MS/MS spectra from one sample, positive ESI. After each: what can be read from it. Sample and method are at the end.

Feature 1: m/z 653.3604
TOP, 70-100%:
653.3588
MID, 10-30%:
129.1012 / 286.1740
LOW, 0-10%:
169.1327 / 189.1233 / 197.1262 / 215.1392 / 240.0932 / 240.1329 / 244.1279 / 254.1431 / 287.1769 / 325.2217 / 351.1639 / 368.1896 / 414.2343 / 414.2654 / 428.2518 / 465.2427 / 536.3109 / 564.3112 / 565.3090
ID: Likely formula C29H48N8O9 ([M+H]+, ion C29H49N8O9+). (p = 0.93). Retention 1.7 min.
Possible structures for C29H48N8O9 [M+H]+ (probability): 0.14 CC(NC(=O)C(NC(=O)C1CCCN1C(=O)C(CCCCN)NC(=O)C(CCC(N)=O)NC(=O)C1CCC(=O)N1)C(C)C)C(=O)O (in silico) | 0.86 other
Annotated peaks: 653.3588 = C29H49N8O9+ (precursor) | 565.3090 = C25H41N8O7+ | 564.3112 = C26H42N7O7+ | 536.3109 = C26H42N5O7+ | 254.1431 = C7H20N5O5+ | 240.1329 = C11H18N3O3+ | 240.0932 = C5H14N5O6+ | 215.1392 = C10H19N2O3+ | 189.1233 = C8H17N2O3+ | 169.1327 = C9H17N2O+ | 129.1012 = C6H13N2O+

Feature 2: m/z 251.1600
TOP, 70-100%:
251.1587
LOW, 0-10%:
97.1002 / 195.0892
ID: Composition C13H24NaO3+; not identified further. Another ion of the same compound would help confirm this. (p = 0.95). Retention 5.3 min.
Annotated peaks: 251.1587 = C13H24NaO3+ (precursor) | 97.1002 = C7H13+

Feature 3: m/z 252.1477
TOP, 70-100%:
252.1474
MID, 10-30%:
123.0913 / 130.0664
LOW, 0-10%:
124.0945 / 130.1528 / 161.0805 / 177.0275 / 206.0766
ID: Likely formula C16H17N3 ([M+H]+, ion C16H18N3+). (p = 0.97). Retention 4.4 min.
Annotated peaks: 252.1474 = C16H18N3+ (precursor) | 130.0664 = C9H8N+ | 123.0913 = C7H11N2+

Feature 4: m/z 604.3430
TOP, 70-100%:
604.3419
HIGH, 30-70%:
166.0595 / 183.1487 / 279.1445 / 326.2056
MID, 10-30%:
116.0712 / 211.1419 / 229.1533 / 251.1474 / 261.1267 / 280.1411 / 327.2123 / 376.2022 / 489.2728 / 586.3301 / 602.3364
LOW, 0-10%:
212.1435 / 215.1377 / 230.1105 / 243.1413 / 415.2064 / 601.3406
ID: Likely formula C29H45N7O7 ([M+H]+, ion C29H46N7O7+). Likely class: Polypeptides. (p = 0.96). Retention 3.2 min.
Annotated peaks: 604.3419 = C29H46N7O7+ (precursor) | 586.3301 = C29H44N7O6+ | 489.2728 = C25H37N4O6+ | 261.1267 = C19H17O+ | 229.1533 = C11H21N2O3+ | 215.1377 = C10H19N2O3+ | 183.1487 = C10H19N2O+ | 116.0712 = C5H10NO2+

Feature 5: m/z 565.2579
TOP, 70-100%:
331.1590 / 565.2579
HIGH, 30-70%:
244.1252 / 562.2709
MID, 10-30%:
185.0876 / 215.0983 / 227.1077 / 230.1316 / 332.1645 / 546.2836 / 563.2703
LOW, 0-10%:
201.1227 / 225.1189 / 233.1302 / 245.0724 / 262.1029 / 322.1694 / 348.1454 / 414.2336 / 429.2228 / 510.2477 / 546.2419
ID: Likely formula C25H36N6O9 ([M+H]+, ion C25H37N6O9+). (p = 0.91). Retention 1.8 min.
Annotated peaks: 565.2579 = C25H37N6O9+ (precursor) | 510.2477 = C24H36N3O9+ | 348.1454 = C18H22NO6+ | 262.1029 = C9H16N3O6+ | 244.1252 = C5H18N5O6+ | 225.1189 = C6H17N4O5+ | 215.0983 = C4H15N4O6+ | 201.1227 = C9H17N2O3+

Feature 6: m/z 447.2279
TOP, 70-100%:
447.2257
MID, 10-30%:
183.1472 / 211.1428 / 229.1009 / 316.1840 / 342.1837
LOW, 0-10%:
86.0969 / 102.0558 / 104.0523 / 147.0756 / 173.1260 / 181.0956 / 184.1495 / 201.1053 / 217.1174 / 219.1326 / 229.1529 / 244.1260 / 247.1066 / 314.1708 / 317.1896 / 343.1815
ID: Likely formula C19H34N4O6S ([M+H]+, ion C19H35N4O6S+). (p = 0.95). Retention 2.1 min.
Possible structures for C19H34N4O6S [M+H]+ (probability): 0.06 CSCCC(N)C(=O)N1CCCC1C(=O)NC(CC(C)C)C(=O)NC(CO)C(=O)O (in silico) | 0.05 CCC(C)C(NC(=O)C1CCCN1C(=O)C(N)CCSC)C(=O)NC(CO)C(=O)O (in silico) | 0.89 other
Annotated peaks: 447.2257 = C19H35N4O6S+ (precursor) | 343.1815 = C15H27N4O3S+ | 244.1260 = C10H18N3O4+ | 229.1529 = C11H21N2O3+ | 219.1326 = C9H19N2O4+ | 217.1174 = C9H17N2O4+ | 211.1428 = C11H19N2O2+ | 201.1053 = C9H17N2OS+ | 183.1472 = C10H19N2O+ | 181.0956 = C9H13N2O2+ | 147.0756 = C5H11N2O3+ | 104.0523 = C4H10NS+ | 102.0558 = C4H8NO2+ | 86.0969 = C5H12N+

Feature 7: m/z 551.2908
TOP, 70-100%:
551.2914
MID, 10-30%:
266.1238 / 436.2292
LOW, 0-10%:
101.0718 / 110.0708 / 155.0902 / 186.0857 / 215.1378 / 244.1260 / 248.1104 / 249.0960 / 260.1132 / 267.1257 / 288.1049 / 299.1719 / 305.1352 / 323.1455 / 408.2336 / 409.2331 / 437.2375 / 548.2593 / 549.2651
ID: Likely formula C24H38N8O7 ([M+H]+, ion C24H39N8O7+). Likely class: Polypeptides. (p = 0.95). Retention 1.9 min.
Possible structures for C24H38N8O7 [M+H]+ (probability): 0.09 CCC(C)C(NC(=O)CNC(=O)C(CCC(N)=O)NC(=O)C(N)Cc1cnc[nH]1)C(=O)N1CCCC1C(=O)O (in silico) | 0.04 CC(C)CC(NC(=O)CNC(=O)C(CCC(N)=O)NC(=O)C(N)Cc1cnc[nH]1)C(=O)N1CCCC1C(=O)O (in silico) | 0.87 other
Annotated peaks: 551.2914 = C24H39N8O7+ (precursor) | 110.0708 = C5H8N3+ | 101.0718 = C4H9N2O+

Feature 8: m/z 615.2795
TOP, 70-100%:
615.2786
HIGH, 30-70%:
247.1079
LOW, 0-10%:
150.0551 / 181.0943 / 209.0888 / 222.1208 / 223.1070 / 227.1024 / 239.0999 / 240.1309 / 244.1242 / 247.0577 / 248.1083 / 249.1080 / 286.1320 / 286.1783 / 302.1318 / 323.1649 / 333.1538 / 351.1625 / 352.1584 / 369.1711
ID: Likely formula C26H42N6O9S ([M+H]+, ion C26H43N6O9S+). (p = 0.92). Retention 1.8 min.
Possible structures for C26H42N6O9S [M+H]+ (probability): 0.20 CSCCC(NC(=O)C1CCCN1C(=O)C(CCC(=O)O)NC(=O)C(CCCCN)NC(=O)C1CCC(=O)N1)C(=O)O (in silico) | 0.80 other
Annotated peaks: 615.2786 = C26H43N6O9S+ (precursor) | 240.1309 = C6H18N5O5+ | 209.0888 = C5H13N4O5+

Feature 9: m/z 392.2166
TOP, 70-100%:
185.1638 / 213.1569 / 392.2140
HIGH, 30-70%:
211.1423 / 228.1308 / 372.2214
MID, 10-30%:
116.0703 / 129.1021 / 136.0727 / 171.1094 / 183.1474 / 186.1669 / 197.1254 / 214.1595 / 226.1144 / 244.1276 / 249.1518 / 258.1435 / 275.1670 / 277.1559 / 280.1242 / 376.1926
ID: Likely formula C20H29N3O5 ([M+H]+, ion C20H30N3O5+). (p = 0.93). Retention 2.2 min.
Annotated peaks: 392.2140 = C20H30N3O5+ (precursor) | 277.1559 = C15H21N2O3+ | 275.1670 = C17H23O3+ | 258.1435 = C11H20N3O4+ | 244.1276 = C10H18N3O4+ | 211.1423 = C11H19N2O2+ | 185.1638 = C10H21N2O+ | 183.1474 = C10H19N2O+ | 129.1021 = C6H13N2O+ | 116.0703 = C5H10NO2+

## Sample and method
Organism or sample type: Staphylococcus warneri
Acquired on: maXis
Material: bacterial culture supernatant extract
Medium: Tryptic Soy Broth
Setting: healthy human skin isolate
Extract: methanol
Data set: Staphylococcus healthy skin isolates
